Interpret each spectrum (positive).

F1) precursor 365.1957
125.096,61 C8H13O+
150.067,23
194.154,15
233.117,15 C14H17O3+ (loss of C6H12O3)
255.175,21 C18H23O+ (loss of C2H6O5)
257.190,17 C18H25O+ (loss of C2H4O5)
273.185,19 C18H25O2+ (loss of C2H4O4)
277.144,20 C16H21O4+ (loss of C4H8O2)
283.169,22 C19H23O2+ (loss of CH6O4)
301.180,29 C19H25O3+ (loss of CH2O2 + H2O)
303.195,15 C19H27O3+ (loss of CH2O3)
329.175,19 C20H25O4+ (loss of 2 H2O)
347.186,100 C20H27O5+ (loss of H2O)
365.194,97 C20H29O6+ precursor
Likely formula C20H28O6 ([M+H]+, ion C20H29O6+). RT 7.5 min.

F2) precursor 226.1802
81.070,27 C6H9+ (loss of C7H15NO2)
83.086,25 C6H11+ (loss of C7H13NO2)
93.070,11 C7H9+ (loss of C6H15NO2)
95.086,23 C7H11+ (loss of C6H13NO2)
97.101,17 C7H13+ (loss of C6H11NO2)
107.085,19 C8H11+ (loss of C5H13NO2)
121.101,18
163.148,36 C12H19+ (loss of CH5NO2)
173.132,10 C13H17+ (loss of 2 H2O + NH3)
180.175,77 C12H22N+ (loss of CH2O2)
181.159,12 C12H21O+ (loss of CH3NO)
198.185,11
208.169,10 C13H22NO+ (loss of H2O)
226.180,100 C13H24NO2+ precursor
Level 3: related to the [M+H-H2O]+ ion of Brassylic acid, O=C(O)CCCCCCCCCCCC(=O)O, with +HN -O (-0.9840 Da). Ion formula C13H24NO2+. Reads as O replaced by NH (such as acid to amide). Treat the relationship as a lead only. RT 7.4 min.

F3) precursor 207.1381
105.070,31 C8H9+ (loss of C5H10O2)
107.086,26 C8H11+ (loss of C5H8O2)
109.065,19 C7H9O+ (loss of C6H10O)
119.086,35 C9H11+ (loss of C4H8O2)
121.101,19
123.080,35
133.101,20
147.117,70 C11H15+ (loss of C2H4O2)
149.096,31 C10H13O+ (loss of C3H6O)
161.096,21 C11H13O+ (loss of C2H6O)
161.133,30 C12H17+ (loss of CH2O2)
171.117,17 C13H15+ (loss of 2 H2O)
189.127,56 C13H17O+ (loss of H2O)
207.138,100 C13H19O2+ precursor
Composition C13H19O2+; not identified further. RT 7.3 min.

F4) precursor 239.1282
81.070,8 C6H9+ (loss of C7H10O4)
95.049,28 C6H7O+ (loss of C7H12O3)
95.086,8 C7H11+ (loss of C6H8O4)
105.034,100 C7H5O+ (loss of C6H14O3)
113.060,22 C6H9O2+ (loss of C7H10O2)
119.086,10 C9H11+ (loss of C4H8O4)
121.101,15
133.101,8
145.101,7 C11H13+ (loss of C2H6O4)
161.133,8 C12H17+ (loss of CH2O4)
163.076,94 C10H11O2+ (loss of C3H8O2)
163.112,9 C11H15O+ (loss of C2H4O3)
203.143,8
221.154,23
Likely formula C13H18O4 ([M+H]+, ion C13H19O4+). Class: Benzene and substituted derivatives. RT 7.5 min.

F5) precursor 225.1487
81.070,47 C6H9+ (loss of C7H12O3)
95.086,61 C7H11+ (loss of C6H10O3)
107.086,51 C8H11+ (loss of C5H10O3)
109.065,52 C7H9O+ (loss of C6H12O2)
109.101,45 C8H13+ (loss of C5H8O3)
119.086,46 C9H11+ (loss of C4H10O3)
121.101,47
147.117,56 C11H15+ (loss of C2H6O3)
149.133,54 C11H17+ (loss of C2H4O3)
161.133,57 C12H17+ (loss of CH2O2 + H2O)
165.128,43 C11H17O+ (loss of C2H4O2)
179.143,44 C12H19O+ (loss of CH2O2)
207.138,100 C13H19O2+ (loss of H2O)
225.148,68 C13H21O3+ precursor
Composition C13H21O3+; not identified further. RT 7.3 min.

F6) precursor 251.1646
95.049,45 C6H7O+ (loss of C9H16O2)
95.086,31 C7H11+ (loss of C8H12O3)
107.086,30 C8H11+ (loss of C7H12O3)
109.101,31 C8H13+ (loss of C7H10O3)
137.096,60 C9H13O+ (loss of C6H10O2)
147.117,29 C11H15+ (loss of C4H8O3)
151.076,66 C9H11O2+ (loss of C6H12O)
187.148,32 C14H19+ (loss of CH2O2 + H2O)
191.143,30 C13H19O+ (loss of C2H4O2)
193.122,56 C12H17O2+ (loss of C3H6O)
205.159,30 C14H21O+ (loss of CH2O2)
207.081,40
233.154,89 C15H21O2+ (loss of H2O)
251.164,100 C15H23O3+ precursor
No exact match. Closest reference: Dihydroartemisinin, CC1CCC2C(C)C(O)OC3OC4(C)CCC1C32OO4 ([M+H-2H2O]+ 249.1485), shifted by +2.0157 (+H2). That gives C15H23O3+. The formula is firmer than the structure. RT 7.5 min.

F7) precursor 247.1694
135.081,22
145.101,16 C11H13+ (loss of C5H10O2)
149.096,14 C10H13O+ (loss of C6H10O)
159.117,12 C12H15+ (loss of C4H8O2)
173.096,100 C12H13O+ (loss of C4H10O)
187.112,13 C13H15O+ (loss of C3H8O)
187.148,19 C14H19+ (loss of C2H4O2)
189.128,17 C13H17O+ (loss of C3H6O)
201.128,12 C14H17O+ (loss of C2H6O)
205.159,70 C14H21O+ (loss of C2H2O)
229.086,15
229.122,14
229.159,21 C16H21O+ (loss of H2O)
247.169,75 C16H23O2+ precursor
Composition C16H23O2+; not identified further. RT 7.4 min.

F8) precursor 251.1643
95.086,30 C7H11+ (loss of C8H12O3)
107.086,27 C8H11+ (loss of C7H12O3)
109.065,59 C7H9O+ (loss of C8H14O2)
121.101,25
123.081,58
145.101,24 C11H13+ (loss of C4H10O3)
165.091,59
173.133,26 C13H17+ (loss of C2H6O3)
179.107,50 C11H15O2+ (loss of C4H8O)
191.143,30 C13H19O+ (loss of C2H4O2)
205.159,28 C14H21O+ (loss of CH2O2)
207.081,24
233.154,79 C15H21O2+ (loss of H2O)
251.164,100 C15H23O3+ precursor
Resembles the [M+H-H2O]+ spectrum of artemisinin (CC1CCC2C(C)C(=O)OC3OC4(C)CCC1C32OO4, m/z 265.1434); the precursor differs by +H2 -O. Ion formula C15H23O3+. The scaffold is a hypothesis. RT 7.4 min.

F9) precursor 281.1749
107.086,16 C8H11+ (loss of C8H14O4)
119.086,20 C9H11+ (loss of C7H14O4)
133.065,55 C9H9O+ (loss of C7H16O3)
133.101,17
147.080,34 C10H11O+ (loss of C6H14O3)
173.096,48
187.148,19 C14H19+ (loss of C2H6O4)
203.143,39 C14H19O+ (loss of C2H6O3)
205.159,100 C14H21O+ (loss of C2H4O3)
217.159,19 C15H21O+ (loss of CH2O2 + H2O)
245.154,30 C16H21O2+ (loss of 2 H2O)
247.169,91
263.164,50 C16H23O3+ (loss of H2O)
281.173,39 C16H25O4+ precursor
Composition C16H25O4+; not identified further. RT 7.4 min.

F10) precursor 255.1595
81.070,55 C6H9+ (loss of C8H14O4)
85.065,36 C5H9O+ (loss of C9H14O3)
91.054,40 C7H7+ (loss of C7H16O4)
95.086,68 C7H11+ (loss of C7H12O4)
107.086,46 C8H11+ (loss of C6H12O4)
109.101,37 C8H13+ (loss of C6H10O4)
121.101,40
137.096,50 C9H13O+ (loss of C5H10O3)
141.091,79 C8H13O2+ (loss of C6H10O2)
173.133,38 C13H17+ (loss of CH6O4)
191.143,68 C13H19O+ (loss of CH2O2 + H2O)
209.154,44 C13H21O2+ (loss of CH2O2)
219.138,100 C14H19O2+ (loss of 2 H2O)
237.149,100 C14H21O3+ (loss of H2O)
Likely formula C14H22O4 ([M+H]+, ion C14H23O4+). RT 7.5 min.

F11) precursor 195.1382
81.070,47 C6H9+ (loss of C6H10O2)
93.070,75 C7H9+ (loss of C5H10O2)
95.086,48 C7H11+ (loss of C5H8O2)
107.086,85 C8H11+ (loss of C4H8O2)
111.044,48 C6H7O2+ (loss of C6H12)
121.101,56
135.081,46
135.117,100 C10H15+ (loss of C2H4O2)
137.096,36 C9H13O+ (loss of C3H6O)
149.096,38 C10H13O+ (loss of C2H6O)
149.133,76 C11H17+ (loss of CH2O2)
159.117,39 C12H15+ (loss of 2 H2O)
177.128,78 C12H17O+ (loss of H2O)
195.138,94 C12H19O2+ precursor
Composition C12H19O2+; not identified further. RT 7.5 min.

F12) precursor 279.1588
81.070,10 C6H9+ (loss of C10H14O4)
95.086,11 C7H11+ (loss of C9H12O4)
107.086,9 C8H11+ (loss of C8H12O4)
111.081,10 C7H11O+ (loss of C9H12O3)
119.086,7 C9H11+ (loss of C7H12O4)
123.080,8
153.091,11 C9H13O2+ (loss of C7H10O2)
215.144,8 C15H19O+ (loss of CH2O2 + H2O)
219.057,10
219.138,8 C14H19O2+ (loss of C2H4O2)
233.154,12 C15H21O2+ (loss of CH2O2)
261.149,22 C16H21O3+ (loss of H2O)
261.186,11
279.158,100 C16H23O4+ precursor
Composition C16H23O4+; not identified further. RT 7.4 min.

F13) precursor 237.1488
81.070,35 C6H9+ (loss of C8H12O3)
93.070,26 C7H9+ (loss of C7H12O3)
95.086,41 C7H11+ (loss of C7H10O3)
107.086,39 C8H11+ (loss of C6H10O3)
109.101,29 C8H13+ (loss of C6H8O3)
121.101,32
133.101,29
159.117,32 C12H15+ (loss of C2H6O3)
173.133,35 C13H17+ (loss of CH2O2 + H2O)
177.128,37 C12H17O+ (loss of C2H4O2)
179.107,25 C11H15O2+ (loss of C3H6O)
191.143,46 C13H19O+ (loss of CH2O2)
219.138,71 C14H19O2+ (loss of H2O)
237.149,100 C14H21O3+ precursor
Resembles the [M+H]+ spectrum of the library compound (CC1=C(CCC(C)CC(=O)O)C2(C)CCCC(C)(C)C2C(=O)C1, m/z 321.2424); the precursor differs by -C6H12. So [M+H]+ of C14H20O3. The scaffold is a hypothesis. May be an in-source fragment of F10. RT 7.4 min.

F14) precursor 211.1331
81.070,16 C6H9+ (loss of C6H10O3)
95.049,8 C6H7O+ (loss of C6H12O2)
95.086,16 C7H11+ (loss of C5H8O3)
105.070,8 C8H9+ (loss of C4H10O3)
107.086,8 C8H11+ (loss of C4H8O3)
109.065,10 C7H9O+ (loss of C5H10O2)
123.117,10 C9H15+ (loss of C3H4O3)
133.101,8
147.117,13 C11H15+ (loss of CH2O2 + H2O)
151.112,16 C10H15O+ (loss of C2H4O2)
165.128,17 C11H17O+ (loss of CH2O2)
183.138,100 C11H19O2+ (loss of CO)
193.122,12 C12H17O2+ (loss of H2O)
211.132,16 C12H19O3+ precursor
Composition C12H19O3+; not identified further. RT 7.3 min.

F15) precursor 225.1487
81.070,48 C6H9+ (loss of C7H12O3)
95.086,42 C7H11+ (loss of C6H10O3)
99.044,38 C5H7O2+ (loss of C8H14O)
107.086,38 C8H11+ (loss of C5H10O3)
109.065,34 C7H9O+ (loss of C6H12O2)
109.101,34 C8H13+ (loss of C5H8O3)
121.101,36
147.117,47 C11H15+ (loss of C2H6O3)
161.133,40 C12H17+ (loss of CH2O2 + H2O)
165.128,38 C11H17O+ (loss of C2H4O2)
179.143,38 C12H19O+ (loss of CH2O2)
189.128,38 C13H17O+ (loss of 2 H2O)
207.138,100 C13H19O2+ (loss of H2O)
225.149,63 C13H21O3+ precursor
Likely formula C13H20O3 ([M+H]+, ion C13H21O3+). RT 7.5 min.

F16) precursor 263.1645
95.086,6 C7H11+ (loss of C9H12O3)
119.086,6 C9H11+ (loss of C7H12O3)
147.081,15 C10H11O+ (loss of C6H12O2)
161.096,7 C11H13O+ (loss of C5H10O2)
163.076,10
175.076,7 C11H11O2+ (loss of C5H12O)
179.070,7
179.107,9
203.143,13 C14H19O+ (loss of C2H4O2)
205.122,12 C13H17O2+ (loss of C3H6O)
217.159,19 C15H21O+ (loss of CH2O2)
245.117,11
245.154,37 C16H21O2+ (loss of H2O)
263.164,100 C16H23O3+ precursor
Level 3: related to the [M+H]+ ion of parthenolide, C=C1C(=O)OC2C1CCC(C)=CCCC1(C)OC21, with +CH2 (+14.0157 Da). Formula C16H22O3, [M+H]+. The scaffold is a hypothesis. RT 7.4 min.

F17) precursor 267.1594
81.070,39 C6H9+ (loss of C9H14O4)
93.070,31 C7H9+ (loss of C8H14O4)
95.086,46 C7H11+ (loss of C8H12O4)
107.086,35 C8H11+ (loss of C7H12O4)
119.086,36 C9H11+ (loss of C6H12O4)
121.101,36
147.117,32 C11H15+ (loss of C4H8O4)
203.143,37 C14H19O+ (loss of CH2O2 + H2O)
207.138,36 C13H19O2+ (loss of C2H4O2)
221.154,45 C14H21O2+ (loss of CH2O2)
231.138,46 C15H19O2+ (loss of 2 H2O)
249.149,81 C15H21O3+ (loss of H2O)
249.185,53
267.158,100 C15H23O4+ precursor
Composition C15H23O4+; not identified further. RT 7.5 min.

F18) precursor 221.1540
95.049,100 C6H7O+ (loss of C8H14O)
105.070,24 C8H9+ (loss of C6H12O2)
107.086,20 C8H11+ (loss of C6H10O2)
119.086,36 C9H11+ (loss of C5H10O2)
121.101,30
133.101,29
145.101,22 C11H13+ (loss of C3H8O2)
161.096,26 C11H13O+ (loss of C3H8O)
161.133,45 C12H17+ (loss of C2H4O2)
163.112,48 C11H15O+ (loss of C3H6O)
175.112,25 C12H15O+ (loss of C2H6O)
175.148,22 C13H19+ (loss of CH2O2)
203.143,38 C14H19O+ (loss of H2O)
221.154,72 C14H21O2+ precursor
Composition C14H21O2+; not identified further. RT 7.5 min.

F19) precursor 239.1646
93.070,27 C7H9+ (loss of C7H14O3)
95.049,100 C6H7O+ (loss of C8H16O2)
95.086,30 C7H11+ (loss of C7H12O3)
105.034,56
113.060,76 C6H9O2+ (loss of C8H14O)
119.086,39 C9H11+ (loss of C5H12O3)
121.101,43
145.101,27 C11H13+ (loss of C3H10O3)
161.133,28 C12H17+ (loss of C2H6O3)
163.076,53
185.133,29 C14H17+ (loss of 3 H2O)
203.143,46 C14H19O+ (loss of 2 H2O)
221.154,89 C14H21O2+ (loss of H2O)
239.164,50 C14H23O3+ precursor
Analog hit: 7-methylidene-10-oxo-4-propan-2-ylundec-5-enoic acid | C=C(C=CC(CCC(=O)O)C(C)C)CCC(C)=O | [M+H]+ | delta -14.0157 | -CH2. That gives C14H22O3 ([M+H]+). The formula is firmer than the structure. RT 7.5 min.

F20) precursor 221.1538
95.049,87 C6H7O+ (loss of C8H14O)
105.070,29 C8H9+ (loss of C6H12O2)
107.086,26 C8H11+ (loss of C6H10O2)
119.086,45 C9H11+ (loss of C5H10O2)
121.101,29
133.101,35
161.096,27 C11H13O+ (loss of C3H8O)
161.133,52 C12H17+ (loss of C2H4O2)
163.112,36 C11H15O+ (loss of C3H6O)
175.112,25 C12H15O+ (loss of C2H6O)
175.148,30 C13H19+ (loss of CH2O2)
185.133,24 C14H17+ (loss of 2 H2O)
203.143,57 C14H19O+ (loss of H2O)
221.154,100 C14H21O2+ precursor
Composition C14H21O2+; not identified further. RT 7.3 min.

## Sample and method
Source given for the study: environmental samples
Acquired on: Q Exactive
Sample metadata: material: aerosol filter extract
Project: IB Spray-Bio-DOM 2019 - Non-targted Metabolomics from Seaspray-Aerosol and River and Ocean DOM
